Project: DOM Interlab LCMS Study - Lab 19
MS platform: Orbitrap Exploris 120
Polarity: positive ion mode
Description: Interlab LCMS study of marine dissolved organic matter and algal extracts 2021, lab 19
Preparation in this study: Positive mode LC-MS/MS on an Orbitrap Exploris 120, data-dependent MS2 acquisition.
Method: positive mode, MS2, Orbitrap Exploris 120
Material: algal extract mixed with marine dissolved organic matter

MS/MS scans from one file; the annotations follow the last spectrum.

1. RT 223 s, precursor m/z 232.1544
114.0913/10000 <C6H12NO+>
146.1176/5386 <C7H16NO2+ loss of C4H6O2>
232.1543/2598 <C11H22NO4+ precursor>
214.1438/2559 <C11H20NO3+ loss of H2O>
129.0910/1796 <C7H13O2+>
69.0699/1711 <C5H9+>
200.1281/1302 <C10H18NO3+ loss of CH4O>
87.0441/857 <C4H7O2+>
202.0777/834
96.0807/571 <C6H10N+>
97.0648/515 <C6H9O+>
2. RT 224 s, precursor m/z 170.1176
97.1011/10000 <C7H13+ loss of C2H3NO2>
170.1175/9521 <C9H16NO2+ precursor>
125.0960/9497 <C8H13O+ loss of CH3NO>
107.0855/8428 <C8H11+ loss of CH5NO2>
83.0855/6924 <C6H11+ loss of C3H5NO2>
142.1226/5088 <C8H16NO+ loss of CO>
135.0804/4922 <C9H11O+ loss of H2O + NH3>
124.1120/4458 <C8H14N+ loss of CH2O2>
55.0542/3362 <C4H7+>
153.0910/3152 <C9H13O2+ loss of NH3>
152.1070/3027 <C9H14NO+ loss of H2O>
79.0542/2546 <C6H7+ loss of C3H9NO2>
67.0542/1943 <C5H7+>
93.0698/1927 <C7H9+ loss of C2H7NO2>
86.0600/1340 <C4H8NO+ loss of C5H8O>
57.0699/1338 <C4H9+>
81.0699/1191 <C6H9+ loss of C3H7NO2>
100.1120/1151 <C6H14N+ loss of C3H2O2>
109.1011/1120 <C8H13+ loss of CH3NO2>
69.0335/748 <C4H5O+>
100.0756/656 <C5H10NO+ loss of C4H6O>
55.0179/594 <C3H3O+>
3. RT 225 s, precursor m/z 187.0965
123.0804/10000
95.0855/3127 <C7H11+ loss of C2H4O4>
81.0699/2457 <C6H9+>
151.0754/1937 <C9H11O2+ loss of 2 H2O>
141.0910/1860 <C8H13O2+ loss of CH2O2>
187.0963/1520 <C9H15O4+ precursor>
79.0542/1010 <C6H7+>
169.0860/1008 <C9H13O3+ loss of H2O>
105.0698/922 <C8H9+ loss of CH6O4>
159.0804/656
127.0753/646 <C7H11O2+ loss of C2H4O2>
159.1168/532
109.0647/508 <C7H9O+ loss of C2H6O3>
170.1176/432
101.0596/430 <C5H9O2+ loss of C4H6O2>
131.0855/377
95.0491/282
145.1012/253
67.0542/247
4. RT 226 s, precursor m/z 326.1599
326.1600/10000 <C16H24NO6+ precursor>
280.1543/8789 <C15H22NO4+ loss of CH2O2>
202.0777/2325
80.0495/1517 <C5H6N+>
262.1439/1432 <C15H20NO3+ loss of CH2O2 + H2O>
308.1125/1351
202.1227/1285 <C13H16NO+>
248.1282/1273 <C14H18NO3+ loss of C2H6O3>
161.0961/1270 <C11H13O+>
207.1380/1266 <C13H19O2+>
175.1118/1254 <C12H15O+>
95.0855/1248 <C7H11+>
166.0863/1185 <C9H12NO2+>
308.1492/1104 <C16H22NO5+ loss of H2O>
203.1067/1071 <C13H15O2+>
140.0706/1068 <C7H10NO2+>
133.1011/937 <C10H13+>
294.0974/929
74.0237/839 <C2H4NO2+>
220.1331/829 <C13H18NO2+>
88.0393/812 <C3H6NO2+>
294.1337/792 <C15H20NO5+ loss of CH4O>
5. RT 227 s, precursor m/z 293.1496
293.1492/10000 <C15H21N2O4+ precursor>
163.0866/9761 <C9H11N2O+>
275.1385/2346 <C15H19N2O3+ loss of H2O>
261.1234/2313 <C14H17N2O3+ loss of CH4O>
276.1230/1724 <C15H18NO4+ loss of NH3>
202.0777/1512
248.1281/1234 <C14H18NO3+ loss of CH3NO>
247.0964/1138 <C14H15O4+ loss of CH6N2>
247.1438/1072 <C14H19N2O2+ loss of CH2O2>
261.1598/1039
275.1274/848
216.1019/805 <C13H14NO2+ loss of C2H7NO2>
233.0807/793 <C13H13O4+ loss of C2H8N2>
124.0756/784 <C7H10NO+>
173.0961/779 <C12H13O+>
233.1284/751 <C13H17N2O2+ loss of C2H4O2>
233.1172/742 <C14H17O3+ loss of CH4N2O>
262.1073/740 <C14H16NO4+ loss of CH5N>
201.0910/704 <C13H13O2+ loss of C2H8N2O2>
187.0754/680 <C12H11O2+>
275.1022/674
187.1117/670 <C13H15O+>
6. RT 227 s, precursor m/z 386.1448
351.1076/10000 <C17H19O8+ loss of H2O + NH3>
351.1441/7888
202.0777/7728
333.1335/6553
369.1183/6486 <C17H21O9+ loss of NH3>
323.1127/6433 <C16H19O7+ loss of CH5NO2>
70.0651/6114
386.1437/5763 <C17H24NO9+ precursor>
305.1021/5248 <C16H17O6+ loss of CH7NO3>
86.0964/4925
305.1383/4889
333.0971/4232 <C17H17O7+ loss of 2 H2O + NH3>
354.1183/4173 <C16H20NO8+ loss of CH4O>
273.1444/3991
368.1344/3800 <C17H22NO8+ loss of H2O>
291.0864/3764 <C15H15O6+ loss of C2H9NO3>
308.1125/3758 <C15H18NO6+ loss of C2H6O3>
336.1074/3565 <C16H18NO7+ loss of CH6O2>
130.0863/3554
287.1278/3525
245.0809/3456 <C14H13O4+>
369.1554/3405
7. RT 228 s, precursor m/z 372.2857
372.2858/10000 <C19H38N3O4+ precursor>
242.1751/3220 <C13H24NO3+>
259.2017/2766 <C13H27N2O3+>
114.0913/2612 <C6H12NO+>
202.0777/1860
355.2593/1602 <C19H35N2O4+ loss of NH3>
337.1286/1349
146.1176/1245 <C7H16NO2+>
227.1754/1005 <C12H23N2O2+>
319.1176/892
291.1227/770
86.0964/727 <C5H12N+>
355.1396/620
277.1069/540
309.0971/524
309.1335/518
209.1647/514 <C12H21N2O+>
96.0807/443 <C6H10N+>
354.1183/434
89.0597/432
273.1122/422
337.0921/403
8. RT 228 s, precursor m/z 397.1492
202.0777/10000
397.1472/7433 <C19H25O9+ precursor>
333.1338/4385 <C18H21O6+ loss of CH2O2 + H2O>
365.1349/4326
361.1280/3922 <C19H21O7+ loss of 2 H2O>
273.1122/3645 <C16H17O4+>
379.1385/3581 <C19H23O8+ loss of H2O>
301.1075/3477 <C17H17O5+ loss of C2H8O4>
315.1229/3472 <C18H19O5+ loss of CH6O4>
380.1339/3192
291.1228/3184 <C16H19O5+>
319.1178/3152 <C17H19O6+ loss of C2H6O3>
287.1281/3150 <C17H19O4+>
379.1509/3136
259.0964/3030 <C15H15O4+>
201.0913/2862 <C13H13O2+>
287.0917/2835 <C16H15O5+>
337.1282/2833 <C17H21O7+ loss of C2H4O2>
215.1066/2809 <C14H15O2+>
231.1016/2669 <C14H15O3+>
347.1242/2551
255.1015/2479 <C16H15O3+>
9. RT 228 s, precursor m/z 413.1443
202.0777/10000
413.1442/4636 <C19H25O10+ precursor>
349.1282/4456 <C18H21O7+ loss of CH2O2 + H2O>
289.1073/3591 <C16H17O5+>
331.1177/3303 <C18H19O6+ loss of CH6O4>
395.1334/3105 <C19H23O9+ loss of H2O>
335.1126/3103 <C17H19O7+ loss of C2H6O3>
377.1227/3066 <C19H21O8+ loss of 2 H2O>
317.1024/3032 <C17H17O6+ loss of C2H8O4>
271.0966/2651 <C16H15O4+>
275.0914/2358 <C15H15O5+>
303.1226/2291 <C17H19O5+>
363.1072/2233 <C18H19O8+ loss of CH6O2>
299.0918/2223 <C17H15O5+>
231.1015/2222 <C14H15O3+>
243.1014/2151 <C15H15O3+>
70.0652/2126
173.0961/2084 <C12H13O+>
261.1123/2024 <C15H17O4+>
285.1124/1979 <C17H17O4+>
227.1069/1925 <C15H15O2+>
367.1389/1831 <C18H23O8+ loss of CH2O2>
10. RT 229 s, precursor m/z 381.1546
202.0777/10000
381.1524/7076 <C19H25O8+ precursor>
349.1397/6476
363.1554/6308
317.1027/5239 <C17H17O6+ loss of C2H8O2>
363.1436/5017 <C19H23O7+ loss of H2O>
317.1387/4857 <C18H21O5+ loss of CH2O2 + H2O>
303.1228/4787 <C17H19O5+ loss of C2H6O3>
335.1130/4697 <C17H19O7+ loss of C2H6O>
289.1071/4621 <C16H17O5+ loss of C3H8O3>
345.1335/4595 <C19H21O6+ loss of 2 H2O>
363.1071/4450
229.0860/4129 <C14H13O3+>
215.1067/4103 <C14H15O2+>
257.1174/3707 <C16H17O3+>
275.0914/3617 <C15H15O5+>
303.0865/3532 <C16H15O6+ loss of C3H10O2>
299.1278/3497 <C18H19O4+ loss of CH6O4>
231.1017/3489 <C14H15O3+>
229.1223/3486 <C15H17O2+>
335.1491/3486 <C18H23O6+ loss of CH2O2>
213.0911/3483 <C14H13O2+>
11. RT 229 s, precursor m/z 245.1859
86.0964/10000 <C5H12N+>
132.1019/3989 <C6H14NO2+>
72.0808/2690 <C4H10N+>
202.0777/926
245.1859/782 <C12H25N2O3+ precursor>
146.1175/756 <C7H16NO2+ loss of C5H9NO>
199.1116/518
185.1648/493 <C10H21N2O+ loss of C2H4O2>
157.1012/419
185.0960/397
167.0703/385
109.0647/340
203.1066/319
121.0647/314
143.0854/309
171.1168/302
217.0859/297
217.1223/294
195.0652/276
199.0752/267
169.0860/261
185.0597/260
12. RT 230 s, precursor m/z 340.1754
340.1755/10000 <C17H26NO6+ precursor>
88.0393/7422 <C3H6NO2+>
203.1066/2366 <C13H15O2+>
280.1544/1782 <C15H22NO4+ loss of C2H4O2>
202.0777/1548
175.1117/1525 <C12H15O+>
294.1700/1115 <C16H24NO4+ loss of CH2O2>
95.0855/1032 <C7H11+>
80.0495/1021 <C5H6N+>
322.1649/948 <C17H24NO5+ loss of H2O>
322.1284/897
226.1437/836 <C12H20NO3+>
179.1067/744 <C11H15O2+>
235.1330/737 <C14H19O3+>
202.1227/727 <C13H16NO+>
262.1436/638 <C15H20NO3+ loss of C2H6O3>
140.0706/632 <C7H10NO2+>
308.1133/614
166.1226/611 <C10H16NO+>
266.1388/569 <C14H20NO4+ loss of C3H6O2>
220.1332/557 <C13H18NO2+>
207.1381/552 <C13H19O2+>
13. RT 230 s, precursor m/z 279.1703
72.0807/10000 <C4H10N+>
279.1702/2006 <C15H23N2O3+ precursor>
120.0807/1993 <C8H10N+>
247.1328/753
202.0777/511
219.1379/498 <C14H19O2+ loss of CH4N2O>
151.0753/305
262.1073/289
233.1172/261
234.1124/238
247.1439/212
247.1077/209
261.1233/208
14. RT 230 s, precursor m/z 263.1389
263.1390/10000 <C14H19N2O3+ precursor>
126.0549/2334 <C6H8NO2+>
246.1124/1556 <C14H16NO3+ loss of NH3>
204.1019/1077 <C12H14NO2+ loss of C2H5NO>
202.0777/992
221.1284/960 <C12H17N2O2+ loss of C2H2O>
203.1178/901 <C12H15N2O+ loss of C2H4O2>
203.0703/647 <C12H11O3+ loss of C2H8N2>
245.1284/634 <C14H17N2O2+ loss of H2O>
164.0706/619 <C9H10NO2+ loss of C5H9NO>
152.0706/616 <C8H10NO2+>
203.1067/574 <C13H15O2+ loss of CH4N2O>
217.1224/566
203.0811/544 <C11H11N2O2+ loss of C3H8O>
189.0911/539 <C12H13O2+ loss of C2H6N2O>
175.0753/465 <C11H11O2+ loss of C3H8N2O>
217.0859/464 <C13H13O3+ loss of CH6N2>
245.1172/441
231.1128/401 <C13H15N2O2+ loss of CH4O>
84.0444/383 <C4H6NO+>
175.1118/361 <C12H15O+ loss of C2H4N2O2>
218.1175/356 <C13H16NO2+ loss of CH3NO>
15. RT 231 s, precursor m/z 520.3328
89.0597/10000 <C4H9O2+>
133.0859/6699 <C6H13O3+>
177.1121/2068 <C8H17O4+>
202.0777/1511
503.3061/1381 <C22H47O12+ loss of NH3>
87.0440/1076 <C4H7O2+>
59.0492/521
131.0702/471 <C6H11O3+>
130.0862/471
502.1824/367
221.1385/367 <C10H21O5+>
70.0651/331
86.0964/302
95.0490/300
141.0547/264
503.1673/260
109.0648/260
99.0440/252
165.0548/241
502.2181/239
120.0808/236
299.0620/233
16. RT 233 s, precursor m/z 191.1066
149.0961/10000 <C10H13O+ loss of C2H2O>
191.1066/5352 <C12H15O2+ precursor>
121.1011/2278
131.0855/1259 <C10H11+ loss of C2H4O2>
173.0961/1230 <C12H13O+ loss of H2O>
167.9770/1149
145.1012/1059 <C11H13+ loss of CH2O2>
163.1117/869 <C11H15O+ loss of CO>
135.0804/803 <C9H11O+ loss of C3H4O>
139.9821/781
107.0491/708 <C7H7O+ loss of C5H8O>
85.0648/640 <C5H9O+>
69.0335/573 <C4H5O+>
93.0699/533 <C7H9+ loss of C5H6O2>
121.0647/495 <C8H9O+ loss of C4H6O>
163.0754/485 <C10H11O2+ loss of C2H4>
105.0699/433 <C8H9+ loss of C4H6O2>
147.0804/365
145.0648/363
119.0855/330
117.0698/328
79.0543/314
17. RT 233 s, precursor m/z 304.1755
114.0913/10000 <C6H12NO+>
286.1649/2429 <C14H24NO5+ loss of H2O>
200.1281/1720 <C10H18NO3+>
218.1387/1207 <C10H20NO4+ loss of C4H6O2>
202.0777/936
87.0441/875 <C4H7O2+>
304.1757/779 <C14H26NO6+ precursor>
96.0807/500 <C6H10N+>
132.1018/421 <C6H14NO2+>
69.0699/342
115.0753/338
18. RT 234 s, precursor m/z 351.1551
351.1553/10000 <C17H23N2O6+ precursor>
319.1285/3584 <C16H19N2O5+ loss of CH4O>
202.0777/3391
333.1448/2471 <C17H21N2O5+ loss of H2O>
333.1333/2318
287.1281/2222
291.1341/1820 <C15H19N2O4+ loss of C2H4O2>
305.1385/1753
245.1172/1616 <C15H17O3+>
305.1019/1538 <C16H17O6+ loss of CH6N2>
273.1123/1503 <C16H17O4+ loss of CH6N2O2>
315.1233/1455
259.1330/1412 <C16H19O3+ loss of CH4N2O3>
259.0967/1379 <C15H15O4+ loss of C2H8N2O2>
86.0964/1343 <C5H12N+>
333.0968/1234
334.1281/1219 <C17H20NO6+ loss of NH3>
287.0916/1210 <C16H15O5+ loss of CH8N2O>
227.1067/1183 <C15H15O2+>
231.1016/1175 <C14H15O3+>
241.1224/1152 <C16H17O2+>
269.1172/1146
19. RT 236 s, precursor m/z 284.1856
266.1751/10000 <C15H24NO3+ loss of H2O>
284.1856/5825 <C15H26NO4+ precursor>
202.0777/1387
248.1645/1107 <C15H22NO2+ loss of 2 H2O>
111.0804/757 <C7H11O+>
252.0868/688
138.0914/608 <C8H12NO+>
224.0918/527
81.0699/465 <C6H9+>
266.1391/464
93.0698/432 <C7H9+>
192.1383/430 <C12H18NO+ loss of C3H8O3>
266.1021/429
109.0648/417 <C7H9O+>
110.0964/402 <C7H12N+>
234.1489/397
208.1332/381
174.1277/370
206.0811/365
216.1383/361
224.1281/349
131.0854/346
20. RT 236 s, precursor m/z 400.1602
202.0777/10000
365.1231/6951 <C18H21O8+ loss of H2O + NH3>
117.0546/3899 <C5H9O3+>
347.1125/3734 <C18H19O7+ loss of 2 H2O + NH3>
383.1337/3690 <C18H23O9+ loss of NH3>
319.1177/3685 <C17H19O6+ loss of CH7NO3>
337.1283/3638 <C17H21O7+ loss of CH5NO2>
400.1602/3180 <C18H26NO9+ precursor>
365.1595/2852
305.1022/2847 <C16H17O6+ loss of C2H9NO3>
382.1505/2278 <C18H24NO8+ loss of H2O>
301.1071/2112 <C17H17O5+ loss of CH9NO4>
59.0492/2001 <C3H7O+>
347.1488/1956
273.1120/1860 <C16H17O4+>
287.0917/1855 <C16H15O5+>
86.0965/1651
259.0965/1637 <C15H15O4+>
368.1345/1633 <C17H22NO8+ loss of CH4O>
291.1224/1589 <C16H19O5+>
277.1071/1557 <C15H17O5+>
350.1226/1504 <C17H20NO7+ loss of CH6O2>
21. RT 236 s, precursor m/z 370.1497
202.0777/10000
370.1509/9780 <C17H24NO8+ precursor>
353.1233/5981 <C17H21O8+ loss of NH3>
335.1128/5869 <C17H19O7+ loss of H2O + NH3>
352.1389/4961 <C17H22NO7+ loss of H2O>
335.1489/3955
307.1179/3459 <C16H19O6+ loss of CH5NO2>
338.1238/3235 <C16H20NO7+ loss of CH4O>
289.1071/3135 <C16H17O5+ loss of CH7NO3>
292.1178/3057 <C15H18NO5+ loss of C2H6O3>
317.1383/2773
353.1594/2737
247.0966/2546 <C14H15O4+>
320.1124/2415 <C16H18NO6+ loss of CH6O2>
310.1286/2411 <C15H20NO6+ loss of C2H4O2>
352.1755/2271
289.1438/2144
324.1433/2086 <C16H22NO6+ loss of CH2O2>
317.1020/1984 <C17H17O6+ loss of 2 H2O + NH3>
275.0915/1930 <C15H15O5+ loss of C2H9NO3>
278.1023/1854 <C14H16NO5+ loss of C3H8O3>
229.0858/1836 <C14H13O3+>
22. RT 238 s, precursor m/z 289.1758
271.1652/10000 <C13H23N2O4+ loss of H2O>
86.0964/8594 <C5H12N+>
146.1176/7051 <C7H16NO2+>
211.1441/5747 <C11H19N2O2+ loss of C2H6O3>
98.0600/4583 <C5H8NO+>
197.1283/3826 <C10H17N2O2+ loss of C3H8O3>
84.0444/3267 <C4H6NO+>
116.0706/2900 <C5H10NO2+>
202.0777/2449
257.1285/2235
229.0859/1578
257.1494/1359 <C12H21N2O4+ loss of CH4O>
271.1077/1335
228.1594/1321 <C12H22NO3+ loss of CH3NO2>
243.1016/1313
215.1066/1252
201.0910/1207
243.1378/1136
144.0655/986 <C6H10NO3+>
173.0961/974 <C12H13O+>
157.1012/933 <C12H13+>
229.1222/930
23. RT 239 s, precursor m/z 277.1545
277.1544/10000 <C15H21N2O3+ precursor>
130.0862/9067 <C6H12NO2+>
232.1331/6592 <C14H18NO2+ loss of CH3NO>
120.0807/3191 <C8H10N+>
202.0777/1561
190.1225/1327 <C12H16NO+ loss of C3H5NO2>
70.0651/1063 <C4H8N+>
204.1382/895 <C13H18NO+ loss of C2H3NO2>
217.0859/714 <C13H13O3+ loss of C2H8N2>
203.1066/693 <C13H15O2+ loss of C2H6N2O>
231.1014/677 <C14H15O3+ loss of CH6N2>
245.0921/652
161.0960/573 <C11H13O+>
189.0909/561 <C12H13O2+ loss of C3H8N2O>
245.1285/522 <C14H17N2O2+ loss of CH4O>
231.1379/472
259.0964/465
147.1168/461 <C11H15+>
161.1324/422 <C12H17+>
189.1273/421 <C13H17O+ loss of C2H4N2O2>
217.1224/419 <C14H17O2+ loss of CH4N2O>
259.1329/405
24. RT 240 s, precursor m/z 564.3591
89.0597/10000 <C4H9O2+>
133.0859/6440 <C6H13O3+>
202.0777/2354
177.1122/1837 <C8H17O4+>
87.0441/1149 <C4H7O2+>
547.3330/980 <C24H51O13+ loss of NH3>
70.0652/610
86.0965/521
130.0863/454
546.2050/444
84.0445/382
95.0491/371
131.0703/345
111.0440/326
113.0597/299
72.0808/297
83.0492/295
97.0284/294
181.0860/275
529.1719/274
167.0703/272
126.0549/270
25. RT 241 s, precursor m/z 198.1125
198.1124/10000 <C10H16NO3+ precursor>
124.0757/9717 <C7H10NO+ loss of C3H6O2>
166.0862/7407 <C9H12NO2+ loss of CH4O>
138.0913/2891 <C8H12NO+ loss of C2H4O2>
138.0630/1783
180.1019/1349 <C10H14NO2+ loss of H2O>
95.0855/897 <C7H11+>
121.0647/896 <C8H9O+ loss of C2H7NO2>
120.0808/804 <C8H10N+ loss of C2H6O3>
152.1070/773 <C9H14NO+ loss of CH2O2>
138.0550/772 <C7H8NO2+ loss of C3H8O>
123.0805/741
137.0597/674 <C8H9O2+ loss of C2H7NO>
139.1117/587 <C9H15O+ loss of CHNO2>
148.0757/581 <C9H10NO+ loss of CH6O2>
153.0910/562 <C9H13O2+ loss of CH3NO>
170.1175/457 <C9H16NO2+ loss of CO>
110.0600/428 <C6H8NO+ loss of C4H8O2>
149.0597/400 <C9H9O2+ loss of CH7NO>
180.1384/384
180.1098/381
93.0698/356

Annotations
1 (232.1544): Ion formula C11H22NO4+; adduct and structure open. Likely class: Fatty Acyls.
2 (170.1176): Ion formula C9H16NO2+; adduct and structure open.
3 (187.0965): C9H15O4+; most likely C9H14O4 as [M+H]+. No structure assigned.
4 (326.1599): C16H24NO6+; most likely C16H23NO6 as [M+H]+. No structure assigned.
Ranked candidates for C16H23NO6 [M+H]+: COC(=O)CC1C(C(C)=CC=CC(C)C(=O)O)CNC1C(=O)O (in silico) 9%; CC(=CC=CC(C)(C)C(=O)O)C1CNC(C(=O)O)C1CC(=O)O 6%; COC(=O)C(C)C=CC=C(C)C1CNC(C(=O)O)C1CC(=O)O (in silico) 3%; none of these 82%
5 (293.1496): C15H21N2O4+; most likely C15H20N2O4 as [M+H]+. No structure assigned.
6 (386.1448): Ion formula C17H24NO9+; adduct and structure open.
7 (372.2857): C19H38N3O4+; most likely C19H37N3O4 as [M+H]+. No structure assigned. Likely class: Fatty Acyls.
Ranked candidates for C19H37N3O4 [M+H]+: COC(=O)CCCCCNC(=O)CCCCCNC(=O)CCCCCN (in silico) 17%; none of these 83%
8 (397.1492): C19H25O9+; most likely C19H24O9 as [M+H]+. No structure assigned.
9 (413.1443): C19H25O10+ fits the precursor and fragments; [M+H]+ of C19H24O10. Structure not assigned.
10 (381.1546): C19H25O8+; most likely C19H24O8 as [M+H]+. No structure assigned.
11 (245.1859): C12H25N2O3+; most likely C12H24N2O3 as [M+H]+. No structure assigned. Likely class: Carboxylic acids and derivatives.
Ranked candidates for C12H24N2O3 [M+H]+: Leucylleucine, CC(C)CC(N)C(=O)NC(CC(C)C)C(=O)O 14%; H-Leu-Ile-OH, CCC(C)C(NC(=O)C(N)CC(C)C)C(=O)O 3%; none of these 83%
12 (340.1754): C17H26NO6+; most likely C17H25NO6 as [M+H]+. No structure assigned.
13 (279.1703): C15H23N2O3+; most likely C15H22N2O3 as [M+H]+. No structure assigned. Likely class: Carboxylic acids and derivatives.
14 (263.1389): Best ion formula, uncertain: C14H19N2O3+.
15 (520.3328): [M+NH4]+ of C22H46O12. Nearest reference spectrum undecaethylene glycol, OCCOCCOCCOCCOCCOCCOCCOCCOCCOCCOCCO; the fit is partial, so an isomer is as likely.
16 (191.1066): Ion formula C12H15O2+; adduct and structure open.
17 (304.1755): C14H26NO6+; most likely C14H25NO6 as [M+H]+. No structure assigned. Likely class: Fatty Acyls.
18 (351.1551): Ion formula C17H23N2O6+; adduct and structure open.
19 (284.1856): Ion formula C15H26NO4+; adduct and structure open.
20 (400.1602): Ion formula C18H26NO9+; adduct and structure open.
21 (370.1497): Ion formula C17H24NO8+; adduct and structure open.
22 (289.1758): C13H25N2O5+; most likely C13H24N2O5 as [M+H]+. No structure assigned. Likely class: Carboxylic acids and derivatives.
23 (277.1545): C15H21N2O3+; most likely C15H20N2O3 as [M+H]+. No structure assigned. Likely class: Carboxylic acids and derivatives.
24 (564.3591): Ion formula C24H54NO13+; adduct and structure open. Likely class: Organooxygen compounds.
25 (198.1125): Ion formula C10H16NO3+; adduct and structure open.
